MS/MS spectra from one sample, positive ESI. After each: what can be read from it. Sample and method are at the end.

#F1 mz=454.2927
57.0702 6 [C4H9+],
62.0603 13 [C2H8NO+],
71.0857 5 [C5H11+],
85.1013 4,
95.0856 3,
155.0107 6 [C3H8O5P+],
282.2789 10 [C18H36NO+],
313.2739 100 [C19H37O3+],
393.2402 5 [C19H38O6P+ loss of C2H7NO],
436.2814 3
Annotation: Fragments are those of a lysophosphatidylethanolamine. Mass fits LPE 16:0, C21H44NO7P, as [M+H]+. Elutes at 15.7 min. Collision energy 32.

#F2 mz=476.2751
107.0505 3,
120.9664 10,
145.9973 4 [C2H6NNaO3P+],
164.0102 3,
195.0034 8 [C3H9NaO6P+],
313.2740 23 [C19H37O3+],
415.2219 20 [C19H37NaO6P+ loss of C2H7NO],
433.2332 100 [C19H39NaO7P+ loss of C2H5N],
476.2773 32 [precursor]
Annotation: LPE 16:0, C21H44NO7P, [M+Na]+ (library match). (lysophosphatidylethanolamine). Elutes at 15.7 min. Collision energy 32.

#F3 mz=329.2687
69.0701 31 [C5H9+],
81.0699 45 [C6H9+],
83.0856 41 [C6H11+],
95.0857 37 [C7H11+],
97.1012 39 [C7H13+],
98.9843 31,
107.0860 31 [C8H11+],
121.1013 91 [C9H13+],
135.1169 77 [C10H15+],
149.1329 35 [C11H17+],
219.2109 100 [C16H27+],
237.2217 88 [C16H29O+ loss of C3H8O3],
311.2583 70 [C19H35O3+ loss of H2O],
329.2668 33 [precursor]
Annotation: C19H37O4+; most likely C19H36O4 as [M+H]+. No structure assigned. Class: Glycerolipids. Elutes at 15.7 min. Collision energy 32.

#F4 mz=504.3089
62.0603 24 [C2H8NO+],
67.0544 9 [C5H7+],
81.0700 12 [C6H9+],
86.0963 20 [C5H12N+],
93.0699 9 [C7H9+],
95.0855 10 [C7H11+],
104.1070 40 [C5H14NO+],
125.0000 15 [C2H6O4P+],
181.0260 8 [C5H10O5P+],
184.0738 19 [C5H15NO4P+],
240.0989 8 [C8H19NO5P+],
289.2523 7 [C20H33O+],
332.2958 11 [C22H38NO+],
363.2894 100 [C23H39O3+]
Annotation: Composition C25H47NO7P+; not identified further. Class: Glycerophospholipids. Elutes at 15.7 min. Collision energy 32.

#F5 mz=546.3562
60.0810 5 [C3H10N+],
86.0966 17 [C5H12N+],
104.1071 72 [C5H14NO+],
124.9999 10 [C2H6O4P+],
184.0736 100 [C5H15NO4P+],
528.3456 7 [C28H51NO6P+ loss of H2O],
546.3566 24 [precursor]
Annotation: Fragments are those of a lysophosphatidylcholine. Mass fits LPC 20:3, C28H52NO7P, as [M+H]+. The chain is known only by its carbons and double bonds. Elutes at 15.8 min. Collision energy 32.

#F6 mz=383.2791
57.0702 17 [C4H9+],
69.0336 30 [C4H5O+],
71.0856 17 [C5H11+],
81.0336 100 [C5H5O+],
81.0698 9 [C6H9+],
85.1012 11 [C6H13+],
95.0855 14 [C7H11+],
97.0285 17 [C5H5O2+],
99.0441 11 [C5H7O2+],
109.0285 85 [C6H5O2+],
109.1012 9 [C8H13+],
127.0391 23 [C6H7O3+],
239.2370 12 [C16H31O+],
383.2794 87 [precursor]
Annotation: Composition C22H39O5+; not identified further. Elutes at 15.8 min. Collision energy 32.

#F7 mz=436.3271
57.0702 27 [C4H9+],
69.0337 20 [C4H5O+],
71.0856 26 [C5H11+],
81.0335 32 [C5H5O+],
85.0286 26 [C4H5O2+],
85.1010 18 [C6H13+],
95.0856 26 [C7H11+],
97.0285 40 [C5H5O2+],
109.0285 40 [C6H5O2+],
127.0390 64 [C6H7O3+],
145.0495 30 [C6H9O4+],
239.2369 67 [C16H31O+],
383.2785 100 [C22H39O5+ loss of 2 H2O + NH3],
401.2887 43 [C22H41O6+ loss of H2O + NH3]
Annotation: C22H46NO7+; most likely C22H42O7 as [M+NH4]+. No structure assigned. Elutes at 15.8 min. Collision energy 32.
Structure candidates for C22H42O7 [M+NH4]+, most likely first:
- CCCCCCCCCCCCCCCC(=O)OCC1OC(O)C(O)C(O)C1O: 8%
- CCCCCCCCCCCCCCCC(=O)OC1C(O)C(O)C(O)C(O)C1O: 3%
- something else: 89%

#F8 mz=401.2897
57.0701 89 [C4H9+],
69.0336 46 [C4H5O+],
71.0857 96 [C5H11+],
81.0340 44 [C5H5O+],
81.0699 44 [C6H9+],
83.0856 42 [C6H11+],
85.0285 57 [C4H5O2+],
85.1014 47 [C6H13+],
95.0858 100 [C7H11+],
97.0286 96 [C5H5O2+],
109.0284 58,
109.1014 56 [C8H13+],
127.0392 79 [C6H7O3+],
239.2362 75 [C16H31O+]
Annotation: Level 3: related to the [M+H]+ ion of a known compound, CCCCCCCCCCCCCCCC(=O)OCC(O)c1oc(O)c(O)c1O, with +H2 -O (-13.9793 Da). That gives C22H40O6 ([M+H]+). Most simply a carbonyl reduced to CH2, position undetermined. The link is tentative. May be an in-source fragment of F7. Elutes at 15.8 min. Collision energy 32.

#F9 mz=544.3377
86.0965 15 [C5H12N+],
104.1070 100 [C5H14NO+],
146.9819 19 [C2H5NaO4P+],
339.2891 7 [C21H39O3+],
485.2641 66 [C23H43NaO7P+ loss of C3H9N],
544.3376 25 [precursor]
Annotation: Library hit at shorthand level: LPC 18:1 | C26H52NO7P | [M+Na]+. (lysophosphatidylcholine). Elutes at 15.8 min. Collision energy 32.

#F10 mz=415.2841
57.0702 57 [C4H9+],
67.0545 14 [C5H7+],
69.0700 14 [C5H9+],
71.0856 59 [C5H11+],
81.0699 36 [C6H9+],
83.0856 33 [C6H11+],
85.1013 39 [C6H13+],
95.0856 72 [C7H11+],
97.1016 22 [C7H13+],
109.1014 42 [C8H13+],
123.1171 23 [C9H15+],
127.0392 22 [C6H7O3+],
176.9685 17,
239.2370 100 [C16H31O+]
Annotation: Best ion formula, uncertain: C26H39O4+. Elutes at 15.8 min. Collision energy 32.

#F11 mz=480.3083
62.0603 15 [C2H8NO+],
69.0701 5 [C5H9+],
81.0699 4 [C6H9+],
83.0857 5 [C6H11+],
95.0855 5 [C7H11+],
97.1011 4,
104.1070 5,
155.0105 7 [C3H8O5P+],
184.0738 4,
216.0643 3,
265.2531 4 [C18H33O+],
308.2950 11 [C20H38NO+],
339.2892 100 [C21H39O3+],
462.2968 4
Annotation: [M+H]+ of LPE 18:1, C23H46NO7P (rule-based lipid annotation). Elutes at 15.9 min. Collision energy 32.

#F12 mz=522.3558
60.0810 3,
86.0963 15 [C5H12N+],
104.1070 69 [C5H14NO+],
125.0001 7 [C2H6O4P+],
184.0734 100 [C5H15NO4P+],
504.3445 8 [C26H51NO6P+ loss of H2O],
522.3539 26 [precursor]
Annotation: [M+H]+ of LPC 18:1, C26H52NO7P (rule-based lipid annotation). Elutes at 15.9 min. Collision energy 32.

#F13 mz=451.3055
95.0856 17 [C7H11+],
105.0699 15 [C8H9+],
119.0856 21 [C9H11+],
121.1012 19 [C9H13+],
131.0857 16 [C10H11+],
133.1013 22 [C10H13+],
171.1163 16 [C13H15+],
175.1489 17 [C13H19+],
185.1323 14 [C14H17+],
189.1645 19 [C14H21+],
203.1797 36 [C15H23+],
269.2267 49 [C20H29+],
287.2370 100 [C20H31O+],
451.3042 91 [precursor]
Annotation: Best ion formula, uncertain: C26H43O6+. Class: Fatty Acyls. Elutes at 15.9 min. Collision energy 32.

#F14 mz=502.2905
51.0250 4,
104.1072 5,
120.9663 11,
145.9975 4 [C2H6NNaO3P+],
164.0083 3 [C2H8NNaO4P+],
176.9928 3 [C3H7NaO5P+],
184.0733 3,
195.0034 9 [C3H9NaO6P+],
339.2894 22 [C21H39O3+],
379.2780 3,
441.2379 23 [C21H39NaO6P+ loss of C2H7NO],
459.2485 100 [C21H41NaO7P+ loss of C2H5N],
502.2912 34 [precursor]
Annotation: C23H46NO7P, seen as [M+Na]+: LPE 18:1. (lysophosphatidylethanolamine). Elutes at 15.9 min. Collision energy 32.

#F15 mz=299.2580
57.0338 7 [C3H5O+],
57.0702 25 [C4H9+],
67.0544 5 [C5H7+],
69.0701 7 [C5H9+],
71.0857 20 [C5H11+],
81.0700 9 [C6H9+],
83.0856 8 [C6H11+],
85.1013 14 [C6H13+],
95.0857 17 [C7H11+],
109.1014 9 [C8H13+],
225.2211 5 [C15H29O+ loss of C3H6O2],
243.2315 6 [C15H31O2+ loss of C3H4O],
256.0042 5,
299.2583 100 [precursor]
Annotation: Composition C18H35O3+; not identified further. Class: Glycerolipids. Elutes at 15.9 min. Collision energy 32.

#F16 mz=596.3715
60.0810 5 [C3H10N+],
86.0964 19 [C5H12N+],
104.1071 97 [C5H14NO+],
124.9997 11 [C2H6O4P+],
184.0735 100 [C5H15NO4P+],
578.3652 6,
596.3760 19 [precursor]
Annotation: [M+H]+ of LPC 24:6, C32H54NO7P (rule-based lipid annotation). Elutes at 15.9 min. Collision energy 32.

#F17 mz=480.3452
60.0810 8 [C3H10N+],
71.0730 4,
86.0964 53 [C5H12N+],
104.1070 100 [C5H14NO+],
124.9999 40 [C2H6O4P+],
181.0261 21 [C5H10O5P+],
184.0734 39 [C5H15NO4P+],
240.0994 14 [C8H19NO5P+],
339.2892 4,
480.3450 81 [precursor]
Annotation: Composition C24H51NO6P+; not identified further. Class: Glycerophospholipids. Elutes at 15.9 min. Collision energy 32.

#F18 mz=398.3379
90.0551 21 [C3H8NO2+],
114.0664 4 [C4H8N3O+],
132.0769 100 [C4H10N3O2+],
398.3378 50 [precursor]
Annotation: C22H44N3O3+; most likely C22H43N3O3 as [M+H]+. No structure assigned. Class: Carboxylic acids and derivatives. Elutes at 15.9 min. Collision energy 32.
Structure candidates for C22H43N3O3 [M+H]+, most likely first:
- 2-[methyl-(N-octadecanoylcarbamimidoyl)amino]acetic acid, CCCCCCCCCCCCCCCCCC(=O)NC(=N)N(C)CC(=O)O: 10%
- something else: 90%

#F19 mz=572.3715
60.0811 5 [C3H10N+],
86.0964 18 [C5H12N+],
104.1070 74 [C5H14NO+],
124.9999 10 [C2H6O4P+],
184.0735 100 [C5H15NO4P+],
554.3607 6 [C30H53NO6P+ loss of H2O],
572.3717 19 [precursor]
Annotation: Level 3: LPC 22:4 | C30H54NO7P | [M+H]+. Elutes at 15.9 min. Collision energy 32.

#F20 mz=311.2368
159.0802 4 [C11H11O+],
171.1167 5 [C13H15+],
183.1171 3 [C14H15+],
185.1325 4 [C14H17+],
199.1483 3 [C15H19+],
209.1329 4 [C16H17+],
211.1483 4 [C16H19+],
213.1638 3 [C16H21+ loss of C6H10O],
223.1482 4 [C17H19+ loss of C5H12O],
227.1825 5,
237.1641 4 [C18H21+ loss of C4H10O],
267.2107 4 [C20H27+ loss of C2H4O],
293.2262 22 [C22H29+ loss of H2O],
311.2365 100 [precursor]
Annotation: Composition C22H31O+; not identified further. Elutes at 15.9 min. Collision energy 32.

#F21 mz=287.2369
105.0700 13 [C8H9+],
117.0699 7 [C9H9+],
119.0856 8 [C9H11+],
131.0857 14 [C10H11+],
133.1014 9 [C10H13+],
145.1014 8 [C11H13+],
157.1012 8 [C12H13+],
171.1169 11 [C13H15+],
185.1326 9 [C14H17+],
189.1642 7 [C14H21+ loss of C6H10O],
199.1481 6 [C15H19+ loss of C5H12O],
203.1796 14 [C15H23+ loss of C5H8O],
269.2261 33 [C20H29+ loss of H2O],
287.2369 100 [precursor]
Annotation: Composition C20H31O+; not identified further. Elutes at 16.0 min. Collision energy 32.

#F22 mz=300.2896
57.0701 24 [C4H9+],
62.0603 56 [C2H8NO+],
141.0912 71 [C8H13O2+],
184.0735 20,
199.8879 19,
200.8960 22,
211.1319 47,
214.9111 20,
216.8905 27,
268.1644 16,
272.2946 43 [C17H38NO+ loss of CO],
282.2792 19 [C18H36NO+ loss of H2O],
286.1774 70,
300.2910 100 [precursor]
Annotation: Fragments are those of a N-acylethanolamine. Mass fits NAE 16:0, C18H37NO2, as [M+H]+. Branching and the place of the chain on the backbone are not determined. Elutes at 16.0 min. Collision energy 32.

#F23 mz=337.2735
57.0337 7 [C3H5O+],
67.0544 18 [C5H7+],
69.0700 13 [C5H9+],
81.0700 28 [C6H9+],
83.0856 12 [C6H11+],
93.0701 7 [C7H9+],
95.0856 32 [C7H11+],
97.1013 8 [C7H13+],
107.0859 7 [C8H11+],
109.1014 19 [C8H13+],
121.1012 8 [C9H13+],
123.1168 10 [C9H15+],
263.2375 12 [C18H31O+ loss of C3H6O2],
337.2738 100 [precursor]
Annotation: Composition C21H37O3+; not identified further. Elutes at 16.0 min. Collision energy 32.

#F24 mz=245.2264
81.0699 8 [C6H9+],
93.0699 8 [C7H9+],
95.0856 11 [C7H11+],
107.0856 8 [C8H11+],
119.0855 9 [C9H11+],
121.1013 13 [C9H13+],
133.1013 17 [C10H13+],
135.1169 7 [C10H15+],
147.1170 14 [C11H15+ loss of C7H14],
149.1326 8 [C11H17+ loss of C7H12],
161.1325 22 [C12H17+ loss of C6H12],
163.1481 11 [C12H19+ loss of C6H10],
175.1481 13 [C13H19+ loss of C5H10],
245.2265 100 [precursor]
Annotation: Composition C18H29+; not identified further. Possibly formed in the source. Elutes at 16.0 min. Collision energy 32.

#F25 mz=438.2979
84.0808 9 [C5H10N+],
155.0107 5 [C3H8O5P+],
266.2842 100 [C18H36N+],
284.2947 45 [C18H38NO+],
364.2625 7 [C18H39NO4P+ loss of C3H6O2],
420.2875 24 [C21H43NO5P+ loss of H2O],
438.2994 38 [precursor]
Annotation: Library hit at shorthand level: LPE O-16:1 | C21H44NO6P | [M+H]+. Compound class: ether lysophosphatidylethanolamine. Elutes at 16.0 min. Collision energy 32.

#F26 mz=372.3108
67.0544 36,
81.0700 62 [C6H9+],
95.0856 64 [C7H11+],
109.1014 48 [C8H13+],
121.1010 28 [C9H13+],
123.1167 31 [C9H15+],
133.1015 20 [C10H13+],
161.1323 22 [C12H17+],
163.1484 18 [C12H19+],
175.1484 22 [C13H19+],
245.2267 83 [C18H29+],
263.2367 100 [C18H31O+],
283.2631 36,
337.2741 51 [C21H37O3+ loss of H2O + NH3]
Annotation: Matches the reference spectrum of MG 18:2: C21H38O4, ion [M+NH4]+. (monoacylglycerol). Elutes at 16.0 min. Collision energy 32.

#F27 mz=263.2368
67.0544 21 [C5H7+],
81.0700 39 [C6H9+],
95.0857 43 [C7H11+],
107.0859 9 [C8H11+],
109.1013 30 [C8H13+],
121.1015 13 [C9H13+],
123.1170 19 [C9H15+],
133.1015 10 [C10H13+],
135.1170 9 [C10H15+],
137.1327 9 [C10H17+],
149.1329 9 [C11H17+],
161.1331 10 [C12H17+],
245.2267 34 [C18H29+ loss of H2O],
263.2370 100 [precursor]
Annotation: Composition C18H31O+; not identified further. Class: Fatty Acyls. Possibly formed in the source. Possibly an in-source product of F26. Elutes at 16.0 min. Collision energy 32.

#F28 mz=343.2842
57.0701 100 [C4H9+],
69.0336 41 [C4H5O+],
71.0857 94 [C5H11+],
81.0698 56 [C6H9+],
83.0855 48 [C6H11+],
85.1012 68 [C6H13+],
87.0442 32 [C4H7O2+],
95.0855 94 [C7H11+],
97.1013 28 [C7H13+],
109.1014 58 [C8H13+],
123.1170 36 [C9H15+],
239.2372 85 [C16H31O+],
284.2651 26,
343.2804 68
Annotation: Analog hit: MG 16:0 | [M+H]+ | delta +12.0000 | +C. Ion C20H39O4+, neutral C20H38O4. The scaffold is a hypothesis. Elutes at 16.0 min. Collision energy 32.

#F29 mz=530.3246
62.0603 23 [C2H8NO+],
67.0545 10 [C5H7+],
80.9479 17,
86.0964 20 [C5H12N+],
91.0542 10 [C7H7+],
93.0696 17 [C7H9+],
95.0856 11 [C7H11+],
104.1071 58 [C5H14NO+],
125.0007 14 [C2H6O4P+],
184.0739 20 [C5H15NO4P+],
336.2356 11,
364.2255 9 [C17H35NO5P+],
389.3043 100 [C25H41O3+],
512.3248 13
Annotation: Composition C27H49NO7P+; not identified further. Class: Glycerophospholipids. Elutes at 16.0 min. Collision energy 32.

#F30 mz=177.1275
84.9594 1,
91.0541 2 [C7H7+ loss of C5H10O],
105.0700 2 [C8H9+ loss of C4H8O],
119.0856 22 [C9H11+ loss of C3H6O],
133.1013 6 [C10H13+ loss of C2H4O],
134.1090 2,
135.0803 9 [C9H11O+ loss of C3H6],
137.0961 23 [C9H13O+ loss of C3H4],
147.0913 2,
149.0963 3 [C10H13O+ loss of C2H4],
149.1327 10 [C11H17+ loss of CO],
159.1167 3 [C12H15+ loss of H2O],
161.0960 9 [C11H13O+ loss of CH4],
177.1274 100 [precursor]
Annotation: Composition C12H17O+; not identified further. Elutes at 16.0 min. Collision energy 32.

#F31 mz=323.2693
61.0399 100,
67.0544 12 [C5H7+],
69.0702 14 [C5H9+],
81.0698 26 [C6H9+],
83.0856 15 [C6H11+],
95.0855 28 [C7H11+],
97.1011 13 [C7H13+],
109.1013 20 [C8H13+],
123.1168 13 [C9H15+],
245.2264 36 [C18H29+ loss of CH6N2O2],
263.2369 40 [C18H31O+ loss of CH4N2O],
280.2634 26 [C18H34NO+ loss of HNCO],
305.2524 16,
323.2663 46 [precursor]
Annotation: Best formula C19H34N2O2 as [M+H]+; not identified further. Elutes at 16.0 min. Collision energy 32.

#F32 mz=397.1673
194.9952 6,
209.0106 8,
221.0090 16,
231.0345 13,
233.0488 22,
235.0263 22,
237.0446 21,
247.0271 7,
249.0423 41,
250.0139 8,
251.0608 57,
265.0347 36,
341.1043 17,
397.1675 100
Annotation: Unknown. Elutes at 16.0 min. Collision energy 32.

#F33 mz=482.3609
60.0810 4 [C3H10N+],
86.0964 13 [C5H12N+],
104.1070 100 [C5H14NO+],
124.9999 9 [C2H6O4P+],
184.0734 16 [C5H15NO4P+],
482.3608 21 [precursor]
Annotation: C24H52NO6P, seen as [M+H]+: LPC O-16:0. Compound class: ether lysophosphatidylcholine. Elutes at 16.0 min. Collision energy 32.

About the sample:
Species: Homo sapiens
MS platform: Thermo Q Exactive HF-X Orbitrap
Run type: standard
Material: NIST SRM 1950 blood plasma
Run details: chromatography: Reversed phase; Acquity UPLC HSS T3 C18 (100 x 2.1mm, 1.8um)
Study: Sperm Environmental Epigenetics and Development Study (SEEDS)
